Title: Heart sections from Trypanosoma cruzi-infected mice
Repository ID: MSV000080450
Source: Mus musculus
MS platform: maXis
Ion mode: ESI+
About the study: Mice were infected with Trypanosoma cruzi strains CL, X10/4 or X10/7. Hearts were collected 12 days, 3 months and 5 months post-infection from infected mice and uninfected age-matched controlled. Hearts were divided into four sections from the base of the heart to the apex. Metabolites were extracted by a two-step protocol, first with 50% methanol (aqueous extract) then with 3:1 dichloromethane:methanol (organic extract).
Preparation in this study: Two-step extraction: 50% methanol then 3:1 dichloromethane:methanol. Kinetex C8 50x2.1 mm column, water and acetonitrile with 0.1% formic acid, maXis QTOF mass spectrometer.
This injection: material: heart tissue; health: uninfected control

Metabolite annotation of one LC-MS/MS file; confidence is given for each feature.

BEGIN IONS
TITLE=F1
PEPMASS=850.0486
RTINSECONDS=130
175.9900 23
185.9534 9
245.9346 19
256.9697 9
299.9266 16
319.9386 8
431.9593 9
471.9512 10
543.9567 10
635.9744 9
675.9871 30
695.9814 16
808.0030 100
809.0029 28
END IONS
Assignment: Unassigned.

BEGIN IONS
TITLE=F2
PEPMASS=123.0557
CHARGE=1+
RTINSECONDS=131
78.0339 13 C5H4N+ (loss of CH3NO)
80.0492 100 C5H6N+ (loss of HNCO)
81.0515 4
84.9595 2
96.0437 29 C5H6NO+ (loss of HCN)
106.0291 3
123.0549 91 precursor
END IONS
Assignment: Nicotinamide, NC(=O)c1cccnc1; C6H6N2O, [M+H]+. No standard was run.
Structure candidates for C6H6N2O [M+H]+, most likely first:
- Nicotinamide, NC(=O)c1cccnc1, p=0.90
- something else, p=0.10

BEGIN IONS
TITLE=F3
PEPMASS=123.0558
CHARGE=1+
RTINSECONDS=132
77.0372 3
78.0340 6 C5H4N+ (loss of CH3NO)
79.0420 3
80.0490 62 C5H6N+ (loss of HNCO)
81.0496 3
95.0601 2
96.0449 18 C5H6NO+ (loss of HCN)
97.0459 3
111.0301 2
120.9649 2
123.0558 100 precursor
END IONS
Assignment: Nicotinamide, NC(=O)c1cccnc1; C6H6N2O, [M+H]+. No standard was run. Likely class: Pyridines and derivatives.
Structure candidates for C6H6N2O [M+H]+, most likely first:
- Nicotinamide, NC(=O)c1cccnc1, p=0.90
- something else, p=0.10

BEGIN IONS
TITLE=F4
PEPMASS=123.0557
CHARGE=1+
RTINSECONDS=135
78.0333 8 C5H4N+ (loss of CH3NO)
80.0496 100 C5H6N+ (loss of HNCO)
96.0472 11
123.0555 81 precursor
END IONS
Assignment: Composition C6H7N2O+; not identified further. Possibly formed in the source.

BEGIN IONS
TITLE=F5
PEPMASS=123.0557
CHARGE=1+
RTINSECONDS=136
78.0341 6 C5H4N+ (loss of CH3NO)
78.0547 4
80.0496 75 C5H6N+ (loss of HNCO)
95.0473 3
96.0445 20 C5H6NO+ (loss of HCN)
123.0567 100 precursor
END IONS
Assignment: Composition C6H7N2O+; not identified further. Possibly formed in the source.

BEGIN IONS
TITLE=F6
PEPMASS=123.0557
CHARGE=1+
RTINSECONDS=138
78.0340 14 C5H4N+ (loss of CH3NO)
79.0582 2
80.0497 87 C5H6N+ (loss of HNCO)
96.0450 18 C5H6NO+ (loss of HCN)
106.0286 10 C6H4NO+ (loss of NH3)
123.0558 100 precursor
END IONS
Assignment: Composition C6H7N2O+; not identified further. Possibly formed in the source.

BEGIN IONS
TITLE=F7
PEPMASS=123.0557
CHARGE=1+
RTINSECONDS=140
78.0341 8 C5H4N+ (loss of CH3NO)
79.0420 3
79.0547 3
80.0497 73 C5H6N+ (loss of HNCO)
81.0537 2
94.9572 1
96.0445 37 C5H6NO+ (loss of HCN)
106.0266 2
123.0554 100 precursor
END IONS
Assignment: Composition C6H7N2O+; not identified further. Possibly formed in the source.

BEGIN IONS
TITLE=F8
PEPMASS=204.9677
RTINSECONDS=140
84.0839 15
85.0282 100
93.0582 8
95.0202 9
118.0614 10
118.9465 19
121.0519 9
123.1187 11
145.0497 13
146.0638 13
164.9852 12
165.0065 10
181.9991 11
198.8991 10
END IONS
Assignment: No confident match or formula.

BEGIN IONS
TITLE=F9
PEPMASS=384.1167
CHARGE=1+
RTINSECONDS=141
119.0350 9
121.0498 9 C4H9O4+
135.0662 14
136.0610 44
137.0454 10
148.0631 37 C6H6N5+
160.0612 10
162.0784 100 C7H8N5+
188.0569 45
192.0528 40 C7H6N5O2+
206.0617 8
234.0633 20 C9H8N5O3+
252.0735 82 C9H10N5O4+
253.0746 9
END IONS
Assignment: [M+H]+ of C14H17N5O8. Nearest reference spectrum S-N6-succinyladenosine, O=C(O)CC(Nc1ncnc2c1ncn2C1OC(CO)C(O)C1O)C(=O)O; the fit is partial, so an isomer is as likely.

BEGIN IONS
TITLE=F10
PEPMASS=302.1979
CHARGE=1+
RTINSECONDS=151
79.0548 12 C6H7+
81.0699 100 C6H9+
85.0286 12 C4H5O2+
91.0574 11
95.0486 7 C6H7O+
97.0685 9
99.0802 11 C6H11O+
103.0562 7
117.0679 6
130.0510 7 C5H8NO3+
154.0490 6 C7H8NO3+
159.0952 8
214.0971 7
268.1316 7
END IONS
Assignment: Composition C15H28NO5+; not identified further.

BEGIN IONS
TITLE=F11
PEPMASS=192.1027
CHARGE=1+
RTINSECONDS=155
93.0703 8 C7H9+ (loss of C4H5NO2)
95.0449 16
97.0647 10 C6H9O+ (loss of C5H5NO)
107.0716 32
108.0799 13 C7H10N+ (loss of C4H4O2)
113.9639 8
134.0609 34 C8H8NO+ (loss of C3H6O)
145.1040 8
147.0809 11 C10H11O+ (loss of CH3NO)
149.0786 16
150.0926 44 C9H12NO+ (loss of C2H2O)
164.0724 8
181.0756 15
192.1033 100 precursor
END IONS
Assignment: Composition C11H14NO2+; not identified further.

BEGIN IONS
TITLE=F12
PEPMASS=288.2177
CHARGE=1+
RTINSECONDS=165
83.0514 18
85.0281 100 C4H5O2+
109.0994 15
129.0776 5
152.0726 11
185.0692 9
207.1611 20 C10H23O4+ (loss of C5H7N)
286.2242 11
END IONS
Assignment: Composition C15H30NO4+; not identified further.

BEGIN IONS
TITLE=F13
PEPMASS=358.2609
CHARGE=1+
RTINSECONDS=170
81.0699 11 C6H9+
84.0790 3
85.0288 100 C4H5O2+
85.0907 2
86.0313 6
92.0620 3
95.0869 13 C7H11+
103.0396 3
137.1351 2
145.1120 3
147.0501 2
155.0604 3
179.1428 4 C12H19O+
358.2587 23 precursor
END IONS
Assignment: [M+H]+ of CAR 12:1;O, C19H35NO5 (rule-based lipid annotation).

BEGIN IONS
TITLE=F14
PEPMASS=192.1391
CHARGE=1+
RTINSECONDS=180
81.0293 3
91.0543 56 C7H7+ (piece *c1cccc(C)c1)
95.0490 3
100.0751 11 C5H10NO+ (piece *C(=O)N(CC)CC)
105.0661 7
109.0646 8 C7H9O+ (loss of C5H9N)
118.0663 3
119.0500 100 C8H7O+ (piece *C(=O)c1cccc(C)c1)
120.0610 6
192.1394 49 precursor
END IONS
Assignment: DEET, CCN(CC)C(=O)c1cccc(C)c1; C12H17NO, [M+H]+. No standard was run.
Structure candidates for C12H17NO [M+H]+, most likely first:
- DEET, CCN(CC)C(=O)c1cccc(C)c1, p=0.93
- something else, p=0.07

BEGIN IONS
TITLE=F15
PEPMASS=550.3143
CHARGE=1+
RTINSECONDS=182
86.0965 45 C5H12N+
87.1008 3
98.9850 3
104.1064 28 C5H14NO+
125.0001 34 C2H6O4P+
143.0102 3
184.0744 100 C5H15NO4P+
185.0759 4
532.3016 2
550.3144 16 precursor
END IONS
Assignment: Composition C26H49NO9P+; not identified further.

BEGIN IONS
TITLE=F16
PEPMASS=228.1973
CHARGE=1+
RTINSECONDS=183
79.0535 18 C6H7+
80.0639 12
81.0697 60 C6H9+
85.0660 12 C5H9O+
91.0550 11 C7H7+
93.0691 14 C7H9+
95.0864 100 C7H11+
96.0895 14
109.1022 13 C8H13+
133.0944 14
144.1401 15
175.1503 32
211.0610 19
212.0641 27
END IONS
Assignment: Composition C13H26NO2+; not identified further.

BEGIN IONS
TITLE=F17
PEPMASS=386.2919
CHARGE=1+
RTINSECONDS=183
79.0535 5 C6H7+
81.0694 12 C6H9+
84.0800 6 C5H10N+
85.0286 100 C4H5O2+
86.0303 6
91.0539 5 C7H7+
93.0692 4 C7H9+
95.0883 6
107.0492 3
144.1029 6 C7H14NO2+
145.0461 5
163.1522 3
189.1665 3
386.2915 51 precursor
END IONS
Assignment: Level 3: CAR 14:1;O | C21H39NO5 | [M+H]+.

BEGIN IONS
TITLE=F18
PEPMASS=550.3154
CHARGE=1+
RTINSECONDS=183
79.0554 2
83.0508 2
83.0867 2
86.0967 48 C5H12N+
87.0993 5
91.0542 2
98.9852 10 H4O4P+
104.1068 33 C5H14NO+
124.0762 2
124.9999 53 C2H6O4P+
143.0103 5 C2H8O5P+
184.0751 100
185.0737 5
550.3162 9 precursor
END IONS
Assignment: Composition C26H49NO9P+; not identified further.

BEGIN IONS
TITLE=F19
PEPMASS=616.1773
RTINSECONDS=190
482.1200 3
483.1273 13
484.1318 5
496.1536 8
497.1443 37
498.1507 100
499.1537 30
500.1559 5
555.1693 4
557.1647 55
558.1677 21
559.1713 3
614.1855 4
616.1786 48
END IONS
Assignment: No confident match or formula.

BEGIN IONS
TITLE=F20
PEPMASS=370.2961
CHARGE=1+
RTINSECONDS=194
79.0577 7
81.0707 10 C6H9+
85.0288 100 C4H5O2+
91.0474 4
95.0868 8 C7H11+
105.0431 6
105.0717 4
107.0502 4 C7H7O+
119.0842 9
136.1191 4
143.0825 5
161.0666 4
186.1071 4
370.2990 25 precursor
END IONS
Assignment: Composition C21H40NO4+; not identified further.

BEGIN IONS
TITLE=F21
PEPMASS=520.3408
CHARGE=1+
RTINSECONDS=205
81.0705 2
86.0964 45 C5H12N+
87.1001 2
98.9844 6 H4O4P+
104.1070 5 C5H14NO+
124.9999 51 C2H6O4P+
126.0056 2
143.0111 4
184.0744 100 C5H15NO4P+
185.0774 8
520.3402 3 precursor
END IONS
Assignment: Fragments are those of a lysophosphatidylcholine. Mass fits LPC 18:2, C26H50NO7P, as [M+H]+.

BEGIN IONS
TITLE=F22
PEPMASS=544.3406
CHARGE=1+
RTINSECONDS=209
81.0700 3
86.0964 76 C5H12N+
87.1009 5
91.0535 5 C7H7+
93.0705 3
95.0863 3
98.9839 10 H4O4P+
104.1075 49 C5H14NO+
125.0000 46 C2H6O4P+
143.0126 7
184.0739 100 C5H15NO4P+
185.0779 7
483.2506 10
544.3388 11 precursor
END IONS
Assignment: Level 3: LPC 20:4 | C28H50NO7P | [M+H]+.

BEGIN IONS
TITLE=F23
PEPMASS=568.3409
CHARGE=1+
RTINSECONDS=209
79.0545 7 C6H7+
86.0962 83 C5H12N+
87.0993 4
91.0538 5 C7H7+
93.0703 5 C7H9+
98.9846 5 H4O4P+
104.1079 36 C5H14NO+
105.1097 4
124.9998 54 C2H6O4P+
126.0046 4
184.0742 100 C5H15NO4P+
185.0788 5
507.2498 3
568.3344 9 precursor
END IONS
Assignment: Lipid: LPC 22:6 (C30H50NO7P, [M+H]+).

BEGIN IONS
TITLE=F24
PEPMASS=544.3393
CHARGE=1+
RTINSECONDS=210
79.0544 5 C6H7+
81.0697 3
86.0968 85 C5H12N+
91.0540 5 C7H7+
95.0854 3
98.9854 10 H4O4P+
104.1078 51 C5H14NO+
105.1093 6
125.0001 74 C2H6O4P+
126.0047 4
143.0114 5 C2H8O5P+
184.0747 100
185.0783 4
483.2461 9
END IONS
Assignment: Level 3: LPC 20:4 | C28H50NO7P | [M+H]+.

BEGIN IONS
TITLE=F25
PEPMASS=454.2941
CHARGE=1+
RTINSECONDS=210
81.0691 6 C6H9+
83.0857 6 C6H11+
91.0550 6 C7H7+
98.0603 4 C5H8NO+
98.9837 15 H4O4P+
116.9966 6
124.0159 4 C2H7NO3P+
184.0700 3
282.2825 19
283.2883 3
311.2595 5 C19H35O3+
313.2738 100 C19H37O3+
314.2788 15
454.2954 12 precursor
END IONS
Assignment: Fragments are those of a lysophosphatidylethanolamine. Mass fits LPE 16:0, C21H44NO7P, as [M+H]+.

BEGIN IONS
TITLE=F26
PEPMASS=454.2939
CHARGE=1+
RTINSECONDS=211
79.0547 3
81.0742 5
85.1005 10 C6H13+
86.0939 3
95.0847 9 C7H11+
98.9838 14 H4O4P+
282.2809 24 C18H36NO+
283.2822 5
311.2645 5
313.2744 100 C19H37O3+
314.2783 15
393.2462 3
436.2854 6 C21H43NO6P+ (loss of H2O)
454.2937 14 precursor
END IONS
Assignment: Level 3: LPE 16:0 | C21H44NO7P | [M+H]+.

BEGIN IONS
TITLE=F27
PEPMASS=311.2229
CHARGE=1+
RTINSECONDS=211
79.0550 60 C6H7+
81.0341 48 C5H5O+
81.0703 95 C6H9+
83.0486 24 C5H7O+
91.0550 22 C7H7+
93.0702 31 C7H9+
95.0457 32
107.0525 27
117.0695 27 C9H9+
121.0645 29 C8H9O+
198.9707 25
275.2071 34
293.2101 100 C18H29O3+ (loss of H2O)
294.2179 23 C18H30O3+•
END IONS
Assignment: Composition C18H31O4+; not identified further.

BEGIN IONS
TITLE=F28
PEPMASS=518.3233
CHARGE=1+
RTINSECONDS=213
86.0964 97 C5H12N+
87.0990 7
98.9837 10
104.1069 88 C5H14NO+
125.0002 53
143.0098 5
146.9834 11
184.0739 100
216.9789 11
313.2737 14 C19H37O3+
314.2797 5
459.2490 73 C21H41NaO7P+ (loss of C3H9N)
460.2541 18
518.3220 26 precursor
END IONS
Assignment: Composition C24H50NNaO7P+; not identified further.

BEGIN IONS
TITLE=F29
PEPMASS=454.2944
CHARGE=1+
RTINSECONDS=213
81.0732 12
86.0957 11
95.0850 13 C7H11+
98.9850 36 H4O4P+
109.0936 6
117.9804 7
142.0288 6
155.0112 12 C3H8O5P+
160.9980 7
163.9573 7
282.2817 45 C18H36NO+
313.2736 100 C19H37O3+
314.2790 11
454.2886 20 precursor
END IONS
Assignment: Level 3: LPE 16:0 | C21H44NO7P | [M+H]+.

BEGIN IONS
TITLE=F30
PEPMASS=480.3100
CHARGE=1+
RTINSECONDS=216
81.0704 4 C6H9+
83.0850 8 C6H11+
86.0965 100 C5H12N+
95.0852 5 C7H11+
98.9844 27 H4O4P+
104.1074 60 C5H14NO+
116.9943 6
125.0002 86 C2H6O4P+
143.0104 8 C2H8O5P+
181.0269 5 C5H10O5P+
184.0742 68 C5H15NO4P+
308.2933 10 C20H38NO+
339.2905 42 C21H39O3+
340.2953 9
END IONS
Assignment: Composition C23H47NO7P+; not identified further. Likely class: Glycerophospholipids.

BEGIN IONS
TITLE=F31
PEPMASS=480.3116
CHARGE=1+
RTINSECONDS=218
83.0848 4 C6H11+
86.0965 93 C5H12N+
87.0993 7
95.0849 5 C7H11+
98.9845 30 H4O4P+
104.1071 77 C5H14NO+
124.9999 100 C2H6O4P+
143.0099 8 C2H8O5P+
181.0281 10
184.0741 85 C5H15NO4P+
185.0785 5
240.1014 8
308.2958 6 C20H38NO+
339.2911 16 C21H39O3+
END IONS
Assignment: Composition C23H47NO7P+; not identified further.

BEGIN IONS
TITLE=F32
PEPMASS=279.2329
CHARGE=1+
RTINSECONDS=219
79.0537 45 C6H7+
80.0612 7
81.0698 100 C6H9+
82.0728 8
83.0507 8
85.0660 6 C5H9O+
91.0539 30 C7H7+
93.0708 18 C7H9+
95.0852 39 C7H11+
105.0473 7
109.1011 6 C8H13+
131.0846 7 C10H11+
137.1316 7 C10H17+
184.0741 7
END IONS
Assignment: Composition C18H31O2+; not identified further.

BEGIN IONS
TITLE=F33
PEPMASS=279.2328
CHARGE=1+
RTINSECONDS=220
79.0536 61 C6H7+
81.0700 100 C6H9+
91.0564 16
93.0704 26 C7H9+
94.0716 17
95.0848 64 C7H11+
105.0443 12
105.0690 20 C8H9+
120.0880 12
121.1027 12 C9H13+
135.1175 16 C10H15+
149.1308 12
167.0859 12
187.9360 12
END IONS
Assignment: Composition C18H31O2+; not identified further.
